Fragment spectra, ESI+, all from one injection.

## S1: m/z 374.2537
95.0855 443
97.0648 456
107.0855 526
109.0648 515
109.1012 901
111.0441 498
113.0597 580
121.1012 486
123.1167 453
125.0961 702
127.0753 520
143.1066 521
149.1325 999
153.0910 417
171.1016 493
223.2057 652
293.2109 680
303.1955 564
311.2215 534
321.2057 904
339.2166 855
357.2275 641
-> Likely formula C19H32O6 ([M+NH4]+, ion C19H36NO6+). (p = 0.99). Observed at 483 s.
Annotated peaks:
357.2275 C19H33O6+ (loss of NH3)
339.2166 C19H31O5+ (loss of H2O + NH3)
321.2057 C19H29O4+ (loss of 2 H2O + NH3)
311.2215 C18H31O4+ (loss of CH5NO2)
303.1955 C19H27O3+ (loss of H9NO3)
293.2109 C18H29O3+ (loss of CH7NO3)
223.2057 C15H27O+
171.1016 C9H15O3+
153.0910 C9H13O2+
149.1325 C11H17+
143.1066 C8H15O2+
127.0753 C7H11O2+
125.0961 C8H13O+
113.0597 C6H9O2+
111.0441 C6H7O2+
109.1012 C8H13+
109.0648 C7H9O+
107.0855 C8H11+
97.0648 C6H9O+
95.0855 C7H11+

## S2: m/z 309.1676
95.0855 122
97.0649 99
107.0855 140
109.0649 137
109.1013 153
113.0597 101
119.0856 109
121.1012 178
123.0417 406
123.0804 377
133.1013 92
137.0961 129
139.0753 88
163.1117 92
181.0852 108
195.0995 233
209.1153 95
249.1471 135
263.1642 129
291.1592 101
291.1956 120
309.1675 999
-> Likely formula C15H26O5 ([M+Na]+, ion C15H26NaO5+). This ion alone may not settle the call. (p = 0.91). Observed at 486 s.
Annotated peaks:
309.1675 C15H26NaO5+ (precursor)
209.1153 C10H18NaO3+
195.0995 C9H16NaO3+
181.0852 C10H13O3+
163.1117 C11H15O+
139.0753 C8H11O2+
123.0417 C5H8NaO2+
119.0856 C9H11+
113.0597 C6H9O2+
109.1013 C8H13+
109.0649 C7H9O+
107.0855 C8H11+
97.0649 C6H9O+
95.0855 C7H11+

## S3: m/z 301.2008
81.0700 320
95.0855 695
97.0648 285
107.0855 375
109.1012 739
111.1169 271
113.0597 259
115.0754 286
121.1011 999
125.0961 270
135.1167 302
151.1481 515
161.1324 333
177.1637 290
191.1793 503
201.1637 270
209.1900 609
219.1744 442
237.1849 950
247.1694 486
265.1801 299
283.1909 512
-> Likely formula C16H28O5 ([M+H]+, ion C16H29O5+). (p = 0.92). Observed at 495 s.
Annotated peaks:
283.1909 C16H27O4+ (loss of H2O)
265.1801 C16H25O3+ (loss of 2 H2O)
247.1694 C16H23O2+ (loss of 3 H2O)
237.1849 C15H25O2+ (loss of CH2O2 + H2O)
219.1744 C15H23O+ (loss of CH6O4)
209.1900 C14H25O+ (loss of C2H4O4)
201.1637 C15H21+
191.1793 C14H23+
177.1637 C13H21+
161.1324 C12H17+
151.1481 C11H19+
135.1167 C10H15+
125.0961 C8H13O+
115.0754 C6H11O2+
113.0597 C6H9O2+
111.1169 C8H15+
109.1012 C8H13+
107.0855 C8H11+
97.0648 C6H9O+
95.0855 C7H11+
81.0700 C6H9+

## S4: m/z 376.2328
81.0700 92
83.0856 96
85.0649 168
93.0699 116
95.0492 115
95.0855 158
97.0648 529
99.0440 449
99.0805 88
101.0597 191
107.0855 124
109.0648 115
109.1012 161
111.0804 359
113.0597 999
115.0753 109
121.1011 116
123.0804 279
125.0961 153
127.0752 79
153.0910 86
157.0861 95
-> Likely formula C18H30O7 ([M+NH4]+, ion C18H34NO7+). (p = 0.88). Observed at 492 s.
Annotated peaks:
157.0861 C8H13O3+
153.0910 C9H13O2+
127.0752 C7H11O2+
125.0961 C8H13O+
115.0753 C6H11O2+
113.0597 C6H9O2+
111.0804 C7H11O+
109.1012 C8H13+
109.0648 C7H9O+
107.0855 C8H11+
101.0597 C5H9O2+
99.0805 C6H11O+
99.0440 C5H7O2+
97.0648 C6H9O+
95.0855 C7H11+
95.0492 C6H7O+
93.0699 C7H9+
85.0649 C5H9O+
83.0856 C6H11+
81.0700 C6H9+

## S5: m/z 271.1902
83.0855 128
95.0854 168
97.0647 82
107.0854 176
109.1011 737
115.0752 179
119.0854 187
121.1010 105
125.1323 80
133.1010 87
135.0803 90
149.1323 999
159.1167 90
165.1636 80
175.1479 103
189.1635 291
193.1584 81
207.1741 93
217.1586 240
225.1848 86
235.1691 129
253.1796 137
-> Ion formula C15H27O4+; adduct and structure open. (p = 1.00). Observed at 463 s.
Annotated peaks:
253.1796 C15H25O3+ (loss of H2O)
235.1691 C15H23O2+ (loss of 2 H2O)
225.1848 C14H25O2+ (loss of CH2O2)
217.1586 C15H21O+ (loss of 3 H2O)
207.1741 C14H23O+ (loss of CH2O2 + H2O)
193.1584 C13H21O+ (loss of C2H6O3)
189.1635 C14H21+ (loss of CH6O4)
175.1479 C13H19+ (loss of C2H8O4)
165.1636 C12H21+
159.1167 C12H15+
149.1323 C11H17+
135.0803 C9H11O+
125.1323 C9H17+
119.0854 C9H11+
115.0752 C6H11O2+
109.1011 C8H13+
107.0854 C8H11+
97.0647 C6H9O+
95.0854 C7H11+
83.0855 C6H11+

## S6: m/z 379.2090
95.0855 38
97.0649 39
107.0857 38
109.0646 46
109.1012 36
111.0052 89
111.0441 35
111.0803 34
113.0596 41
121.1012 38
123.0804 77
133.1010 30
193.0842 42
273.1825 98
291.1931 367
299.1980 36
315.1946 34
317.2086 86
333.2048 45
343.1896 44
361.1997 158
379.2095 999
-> Likely formula C19H32O6 ([M+Na]+, ion C19H32NaO6+). (p = 0.94). Observed at 483 s.
Annotated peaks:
379.2095 C19H32NaO6+ (precursor)
317.2086 C18H30NaO3+ (loss of CH2O3)
299.1980 C18H28NaO2+ (loss of CH4O4)
291.1931 C16H28NaO3+ (loss of C3H4O3)
273.1825 C16H26NaO2+
193.0842 C9H14NaO3+
113.0596 C6H9O2+
111.0803 C7H11O+
111.0441 C6H7O2+
111.0052 C3H4NaO3+
109.1012 C8H13+
109.0646 C7H9O+
107.0857 C8H11+
97.0649 C6H9O+
95.0855 C7H11+

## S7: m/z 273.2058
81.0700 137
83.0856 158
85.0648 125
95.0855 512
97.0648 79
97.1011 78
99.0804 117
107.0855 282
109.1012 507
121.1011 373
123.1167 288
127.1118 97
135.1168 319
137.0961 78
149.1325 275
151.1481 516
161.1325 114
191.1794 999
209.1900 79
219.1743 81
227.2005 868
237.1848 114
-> Likely formula C15H28O4 ([M+H]+, ion C15H29O4+). (p = 0.96). Observed at 497 s.
Annotated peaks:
237.1848 C15H25O2+ (loss of 2 H2O)
227.2005 C14H27O2+ (loss of CH2O2)
219.1743 C15H23O+ (loss of 3 H2O)
209.1900 C14H25O+ (loss of CH2O2 + H2O)
191.1794 C14H23+ (loss of CH6O4)
161.1325 C12H17+
151.1481 C11H19+
149.1325 C11H17+
135.1168 C10H15+
127.1118 C8H15O+
109.1012 C8H13+
107.0855 C8H11+
99.0804 C6H11O+
97.1011 C7H13+
97.0648 C6H9O+
95.0855 C7H11+
85.0648 C5H9O+
83.0856 C6H11+
81.0700 C6H9+

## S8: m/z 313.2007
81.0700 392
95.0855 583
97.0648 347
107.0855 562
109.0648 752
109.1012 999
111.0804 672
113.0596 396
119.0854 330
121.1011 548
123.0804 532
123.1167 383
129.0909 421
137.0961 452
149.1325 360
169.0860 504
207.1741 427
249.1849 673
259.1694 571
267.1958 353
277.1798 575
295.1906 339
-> Ion formula C17H29O5+; adduct and structure open. (p = 0.99). Observed at 492 s.
Annotated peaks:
295.1906 C17H27O4+ (loss of H2O)
277.1798 C17H25O3+ (loss of 2 H2O)
267.1958 C16H27O3+ (loss of CH2O2)
259.1694 C17H23O2+ (loss of 3 H2O)
249.1849 C16H25O2+ (loss of CH2O2 + H2O)
207.1741 C14H23O+
169.0860 C9H13O3+
149.1325 C11H17+
129.0909 C7H13O2+
119.0854 C9H11+
113.0596 C6H9O2+
111.0804 C7H11O+
109.1012 C8H13+
109.0648 C7H9O+
107.0855 C8H11+
97.0648 C6H9O+
95.0855 C7H11+
81.0700 C6H9+

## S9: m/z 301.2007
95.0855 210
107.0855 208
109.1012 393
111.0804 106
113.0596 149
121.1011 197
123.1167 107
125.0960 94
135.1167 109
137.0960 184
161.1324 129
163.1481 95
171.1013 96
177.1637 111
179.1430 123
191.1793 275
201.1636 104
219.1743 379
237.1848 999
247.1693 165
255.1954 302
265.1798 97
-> Likely formula C16H28O5 ([M+H]+, ion C16H29O5+). (p = 0.93). Observed at 466 s.
Annotated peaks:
265.1798 C16H25O3+ (loss of 2 H2O)
255.1954 C15H27O3+ (loss of CH2O2)
247.1693 C16H23O2+ (loss of 3 H2O)
237.1848 C15H25O2+ (loss of CH2O2 + H2O)
219.1743 C15H23O+ (loss of CH6O4)
201.1636 C15H21+
191.1793 C14H23+
179.1430 C12H19O+
177.1637 C13H21+
171.1013 C9H15O3+
163.1481 C12H19+
161.1324 C12H17+
135.1167 C10H15+
125.0960 C8H13O+
113.0596 C6H9O2+
111.0804 C7H11O+
109.1012 C8H13+
107.0855 C8H11+
95.0855 C7H11+

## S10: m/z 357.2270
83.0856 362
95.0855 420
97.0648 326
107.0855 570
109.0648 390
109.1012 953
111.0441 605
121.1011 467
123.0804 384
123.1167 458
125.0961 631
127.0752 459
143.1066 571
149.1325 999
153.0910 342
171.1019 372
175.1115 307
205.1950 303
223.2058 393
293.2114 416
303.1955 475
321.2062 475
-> Ion formula C19H33O6+; adduct and structure open. (p = 0.97). Observed at 482 s.
Annotated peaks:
321.2062 C19H29O4+ (loss of 2 H2O)
303.1955 C19H27O3+ (loss of 3 H2O)
293.2114 C18H29O3+ (loss of CH2O2 + H2O)
223.2058 C15H27O+
205.1950 C15H25+
175.1115 C12H15O+
171.1019 C9H15O3+
153.0910 C9H13O2+
149.1325 C11H17+
143.1066 C8H15O2+
127.0752 C7H11O2+
125.0961 C8H13O+
111.0441 C6H7O2+
109.1012 C8H13+
109.0648 C7H9O+
107.0855 C8H11+
97.0648 C6H9O+
95.0855 C7H11+
83.0856 C6H11+

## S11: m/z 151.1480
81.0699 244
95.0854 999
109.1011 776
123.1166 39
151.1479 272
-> Ion formula C11H19+; adduct and structure open. (p = 1.00). Observed at 469 s.
Annotated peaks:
151.1479 C11H19+ (precursor)
109.1011 C8H13+ (loss of C3H6)
95.0854 C7H11+ (loss of C4H8)
81.0699 C6H9+ (loss of C5H10)

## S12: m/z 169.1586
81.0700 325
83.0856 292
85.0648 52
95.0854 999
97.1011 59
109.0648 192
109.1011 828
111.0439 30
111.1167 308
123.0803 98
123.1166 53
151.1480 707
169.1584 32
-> Likely formula C11H20O ([M+H]+, ion C11H21O+). (p = 0.84). Observed at 470 s.
Annotated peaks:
169.1584 C11H21O+ (precursor)
151.1480 C11H19+ (loss of H2O)
111.1167 C8H15+ (loss of C3H6O)
109.1011 C8H13+ (loss of C3H8O)
97.1011 C7H13+ (loss of C4H8O)
95.0854 C7H11+ (loss of C4H10O)
85.0648 C5H9O+ (loss of C6H12)
83.0856 C6H11+ (loss of C5H10O)
81.0700 C6H9+ (loss of C5H12O)

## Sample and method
Source given for the study: environmental samples
Mass spectrometer: Q Exactive
Preparation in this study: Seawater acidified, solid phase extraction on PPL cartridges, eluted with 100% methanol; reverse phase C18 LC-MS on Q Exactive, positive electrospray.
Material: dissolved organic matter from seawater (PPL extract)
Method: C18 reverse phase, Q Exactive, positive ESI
Extract: solid phase extraction (PPL), methanol
Title: Lab ETNP 2017 and 2018
Repository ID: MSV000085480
